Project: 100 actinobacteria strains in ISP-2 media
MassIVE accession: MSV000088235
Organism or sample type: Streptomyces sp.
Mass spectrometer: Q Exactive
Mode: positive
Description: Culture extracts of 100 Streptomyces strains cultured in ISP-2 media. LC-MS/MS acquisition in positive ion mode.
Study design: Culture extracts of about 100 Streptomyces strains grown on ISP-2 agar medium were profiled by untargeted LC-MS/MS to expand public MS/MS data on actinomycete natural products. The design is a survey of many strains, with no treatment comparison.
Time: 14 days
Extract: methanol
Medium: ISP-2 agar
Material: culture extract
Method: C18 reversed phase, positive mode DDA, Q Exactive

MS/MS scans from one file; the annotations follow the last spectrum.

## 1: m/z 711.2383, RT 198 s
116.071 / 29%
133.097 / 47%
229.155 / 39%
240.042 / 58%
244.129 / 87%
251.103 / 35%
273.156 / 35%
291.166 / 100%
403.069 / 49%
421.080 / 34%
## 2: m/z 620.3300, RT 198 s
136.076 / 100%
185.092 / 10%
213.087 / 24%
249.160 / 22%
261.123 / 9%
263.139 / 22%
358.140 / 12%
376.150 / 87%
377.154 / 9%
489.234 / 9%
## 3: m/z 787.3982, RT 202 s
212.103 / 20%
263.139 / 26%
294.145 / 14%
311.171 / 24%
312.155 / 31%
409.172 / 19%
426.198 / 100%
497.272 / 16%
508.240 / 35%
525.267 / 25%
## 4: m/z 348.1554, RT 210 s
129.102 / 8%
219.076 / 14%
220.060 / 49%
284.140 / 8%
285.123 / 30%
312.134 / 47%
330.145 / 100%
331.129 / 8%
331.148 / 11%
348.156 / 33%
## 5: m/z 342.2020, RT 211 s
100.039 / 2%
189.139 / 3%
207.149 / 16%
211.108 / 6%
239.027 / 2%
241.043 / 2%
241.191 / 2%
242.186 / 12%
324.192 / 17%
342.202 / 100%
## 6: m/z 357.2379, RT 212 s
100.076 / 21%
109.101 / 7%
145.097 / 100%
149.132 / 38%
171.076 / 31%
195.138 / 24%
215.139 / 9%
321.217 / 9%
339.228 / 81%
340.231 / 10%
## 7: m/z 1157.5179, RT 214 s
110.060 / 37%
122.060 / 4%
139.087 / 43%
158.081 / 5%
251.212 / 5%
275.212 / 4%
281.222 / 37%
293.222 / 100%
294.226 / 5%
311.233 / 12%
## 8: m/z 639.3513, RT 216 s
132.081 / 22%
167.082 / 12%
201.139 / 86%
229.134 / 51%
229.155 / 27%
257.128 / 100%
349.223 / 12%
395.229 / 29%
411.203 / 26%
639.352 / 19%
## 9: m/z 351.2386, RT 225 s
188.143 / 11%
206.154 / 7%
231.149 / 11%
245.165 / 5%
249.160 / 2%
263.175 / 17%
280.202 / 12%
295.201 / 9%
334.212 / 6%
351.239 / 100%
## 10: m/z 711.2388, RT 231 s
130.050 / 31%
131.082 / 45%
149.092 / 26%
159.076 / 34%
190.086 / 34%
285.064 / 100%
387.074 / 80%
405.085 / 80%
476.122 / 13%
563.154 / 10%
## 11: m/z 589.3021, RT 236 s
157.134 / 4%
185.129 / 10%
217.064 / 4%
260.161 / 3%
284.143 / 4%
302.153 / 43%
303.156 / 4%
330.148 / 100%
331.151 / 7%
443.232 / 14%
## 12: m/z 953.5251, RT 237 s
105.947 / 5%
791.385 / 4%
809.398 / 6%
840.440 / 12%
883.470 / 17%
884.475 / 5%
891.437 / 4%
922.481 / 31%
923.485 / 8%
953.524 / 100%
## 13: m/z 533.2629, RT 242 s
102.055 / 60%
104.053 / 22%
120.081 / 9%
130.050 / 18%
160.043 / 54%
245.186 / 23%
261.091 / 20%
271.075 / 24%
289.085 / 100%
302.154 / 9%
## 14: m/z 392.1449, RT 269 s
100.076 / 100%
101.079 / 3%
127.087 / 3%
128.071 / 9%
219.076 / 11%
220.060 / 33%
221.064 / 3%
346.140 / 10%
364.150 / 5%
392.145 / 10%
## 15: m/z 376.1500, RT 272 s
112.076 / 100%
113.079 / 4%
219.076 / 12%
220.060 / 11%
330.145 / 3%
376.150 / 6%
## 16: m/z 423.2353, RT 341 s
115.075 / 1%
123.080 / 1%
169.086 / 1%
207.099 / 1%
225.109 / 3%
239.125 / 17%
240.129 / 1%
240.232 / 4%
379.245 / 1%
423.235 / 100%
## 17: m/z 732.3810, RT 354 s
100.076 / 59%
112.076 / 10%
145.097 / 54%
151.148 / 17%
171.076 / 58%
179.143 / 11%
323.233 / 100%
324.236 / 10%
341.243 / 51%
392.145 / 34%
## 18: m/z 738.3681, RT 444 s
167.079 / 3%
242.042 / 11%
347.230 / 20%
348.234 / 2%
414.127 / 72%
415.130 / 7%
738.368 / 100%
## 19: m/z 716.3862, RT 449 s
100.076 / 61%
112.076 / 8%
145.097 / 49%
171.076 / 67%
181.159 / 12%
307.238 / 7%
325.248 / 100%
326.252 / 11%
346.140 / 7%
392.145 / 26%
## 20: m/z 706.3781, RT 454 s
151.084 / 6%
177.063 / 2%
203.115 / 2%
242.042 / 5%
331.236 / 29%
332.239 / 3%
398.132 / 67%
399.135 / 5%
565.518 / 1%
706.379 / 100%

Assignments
1 (711.2383): Best formula C27H42N4O16S as [M+H]+; not identified further.
Assigned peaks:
116.071 C5H10NO2+
133.097 C5H13N2O2+
229.155 C11H21N2O3+
244.129 C10H18N3O4+
251.103 C12H15N2O4+
273.156 C11H21N4O4+
291.166 C11H23N4O5+
403.069 C16H19O10S+
421.080 C16H21O11S+
2 (620.3300): C30H46N5O9+; most likely C30H45N5O9 as [M+H]+. No structure assigned.
Assigned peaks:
136.076 C8H10NO+
185.092 C8H13N2O3+
213.087 C9H13N2O4+
249.160 C14H21N2O2+
261.123 C14H17N2O3+
263.139 C14H19N2O3+
358.140 C18H20N3O5+
376.150 C18H22N3O6+
489.234 C24H33N4O7+ (loss of C6H13NO2)
3 (787.3982): No confident match or formula.
4 (348.1554): C17H22N3O5+; most likely C17H21N3O5 as [M+H]+. No structure assigned.
Assigned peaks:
129.102 C6H13N2O+
219.076 C11H11N2O3+ (loss of C6H11NO2)
220.060 C11H10NO4+ (loss of C6H12N2O)
284.140 C16H18N3O2+ (loss of CH2O2 + H2O)
285.123 C16H17N2O3+ (loss of CH5NO2)
312.134 C17H18N3O3+ (loss of 2 H2O)
330.145 C17H20N3O4+ (loss of H2O)
331.129 C17H19N2O5+ (loss of NH3)
348.156 C17H22N3O5+ (precursor)
5 (342.2020): Ion formula probably C16H28N3O5+.
Assigned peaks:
100.039 C4H6NO2+
189.139 C12H17N2+ (loss of C4H11NO5)
207.149 C12H19N2O+ (loss of C4H9NO4)
211.108 C10H15N2O3+ (loss of C6H13NO2)
241.191 C13H25N2O2+ (loss of C3H3NO3)
242.186 C12H24N3O2+ (loss of C4H4O3)
324.192 C16H26N3O4+ (loss of H2O)
342.202 C16H28N3O5+ (precursor)
6 (357.2379): C18H33N2O5+; most likely C18H32N2O5 as [M+H]+. No structure assigned.
Assigned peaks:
100.076 C5H10NO+
109.101 C8H13+
145.097 C6H13N2O2+
149.132 C11H17+
171.076 C7H11N2O3+ (loss of C11H22O2)
195.138 C12H19O2+ (loss of C6H14N2O3)
215.139 C10H19N2O3+ (loss of C8H14O2)
321.217 C18H29N2O3+ (loss of 2 H2O)
339.228 C18H31N2O4+ (loss of H2O)
7 (1157.5179): No annotation.
8 (639.3513): C33H47N6O7+; most likely C33H46N6O7 as [M+H]+. No structure assigned.
Assigned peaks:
132.081 C9H10N+
167.082 C8H11N2O2+
201.139 C13H17N2+
229.134 C14H17N2O+
229.155 C11H21N2O3+
257.128 C15H17N2O2+
395.229 C19H31N4O5+
411.203 C22H27N4O4+
639.352 C33H47N6O7+ (precursor)
9 (351.2386): C18H31N4O3+; most likely C18H30N4O3 as [M+H]+. No structure assigned.
Assigned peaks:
188.143 C13H18N+ (loss of C5H13N3O3)
206.154 C13H20NO+ (loss of C5H11N3O2)
231.149 C14H19N2O+ (loss of C4H12N2O2)
245.165 C15H21N2O+ (loss of C3H10N2O2)
249.160 C14H21N2O2+ (loss of C4H10N2O)
263.175 C15H23N2O2+ (loss of C3H8N2O)
280.202 C15H26N3O2+ (loss of C3H5NO)
295.201 C16H27N2O3+ (loss of C2H4N2)
334.212 C18H28N3O3+ (loss of NH3)
351.239 C18H31N4O3+ (precursor)
10 (711.2388): Best formula C27H42N4O16S as [M+H]+; not identified further.
Assigned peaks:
130.050 C5H8NO3+
131.082 C5H11N2O2+
149.092 C5H13N2O3+
159.076 C6H11N2O3+
190.086 C11H12NO2+
405.085 C16H21O10S+
563.154 C22H31N2O13S+ (loss of C5H12N2O3)
11 (589.3021): Unknown.
12 (953.5251): Unknown.
13 (533.2629): C23H41N4O8S+; most likely C23H40N4O8S as [M+H]+. No structure assigned.
Assigned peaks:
102.055 C4H8NO2+
104.053 C4H10NS+
120.081 C8H10N+
130.050 C5H8NO3+
160.043 C6H10NO2S+
245.186 C12H25N2O3+
302.154 C13H24N3O3S+
14 (392.1449): Ion formula probably C18H22N3O7+.
Assigned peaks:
100.076 C5H10NO+
128.071 C6H10NO2+
219.076 C11H11N2O3+ (loss of C7H11NO4)
220.060 C11H10NO4+ (loss of C7H12N2O3)
346.140 C17H20N3O5+ (loss of CH2O2)
364.150 C17H22N3O6+ (loss of CO)
392.145 C18H22N3O7+ (precursor)
15 (376.1500): C18H22N3O6+; most likely C18H21N3O6 as [M+H]+. No structure assigned.
Assigned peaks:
112.076 C6H10NO+
219.076 C11H11N2O3+ (loss of C7H11NO3)
220.060 C11H10NO4+ (loss of C7H12N2O2)
376.150 C18H22N3O6+ (precursor)
16 (423.2353): [M+Na]+, C21H36O7, CCC(O)CC1CCC(C(C)C(=O)OC(C)CC2CCC(C(C)C(=O)O)O2)O1, Bonactin [level 2].
Assigned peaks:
207.099 C10H16NaO3+
225.109 C10H18NaO4+ (loss of C11H18O3)
239.125 C11H20NaO4+ (loss of C10H16O3)
379.245 C20H36NaO5+ (loss of CO2)
423.235 C21H36NaO7+ (precursor)
17 (732.3810): C36H54N5O11+; most likely C36H53N5O11 as [M+H]+. No structure assigned.
Assigned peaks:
100.076 C5H10NO+
112.076 C6H10NO+
145.097 C6H13N2O2+
151.148 C11H19+
171.076 C7H11N2O3+
179.143 C12H19O+
323.233 C18H31N2O3+
341.243 C18H33N2O4+
18 (738.3681): C36H53N5NaO10+; most likely C36H53N5O10 as [M+Na]+. No structure assigned.
Assigned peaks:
242.042 C11H9NNaO4+
738.368 C36H53N5NaO10+ (precursor)
Structure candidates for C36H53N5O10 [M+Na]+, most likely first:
amamistatin B, CCCCCCCC(OC(=O)C(CCCCN(O)C=O)NC(=O)c1nc(-c2ccccc2O)oc1C)C(C)(C)C(=O)NC1CCCCN(O)C1=O (0.30)
CCCCCCCCC(OC(=O)C(CCCCN(O)C=O)NC(=O)c1nc(-c2ccccc2O)oc1C)C(C)C(=O)NC1CCCCN(O)C1=O (in silico) (0.03)
other (0.67)
19 (716.3862): C36H54N5O10+; most likely C36H53N5O10 as [M+H]+. No structure assigned.
Assigned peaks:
100.076 C5H10NO+
112.076 C6H10NO+
145.097 C6H13N2O2+
171.076 C7H11N2O3+
181.159 C12H21O+
307.238 C18H31N2O2+
325.248 C18H33N2O3+
346.140 C17H20N3O5+
Structure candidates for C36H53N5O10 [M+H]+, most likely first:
amamistatin B, CCCCCCCC(OC(=O)C(CCCCN(O)C=O)NC(=O)c1nc(-c2ccccc2O)oc1C)C(C)(C)C(=O)NC1CCCCN(O)C1=O (0.30)
other (0.70)
20 (706.3781): C36H53N5NaO8+; most likely C36H53N5O8 as [M+Na]+. No structure assigned.
Assigned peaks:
151.084 C6H12N2NaO+
706.379 C36H53N5NaO8+ (precursor)
Structure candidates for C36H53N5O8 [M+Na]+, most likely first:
CCCCCCCC(OC(=O)C(CCCCNC=O)NC(=O)c1nc(-c2ccccc2O)oc1C)C(C)(C)C(=O)NC1CCCCNC1=O (in silico) (0.06)
CCCCCCCC(OC(=O)C(CCCCN(O)C=O)NC(=O)c1nc(-c2ccccc2)oc1C)C(C)(C)C(=O)NC1CCCCNC1=O (0.05)
other (0.89)
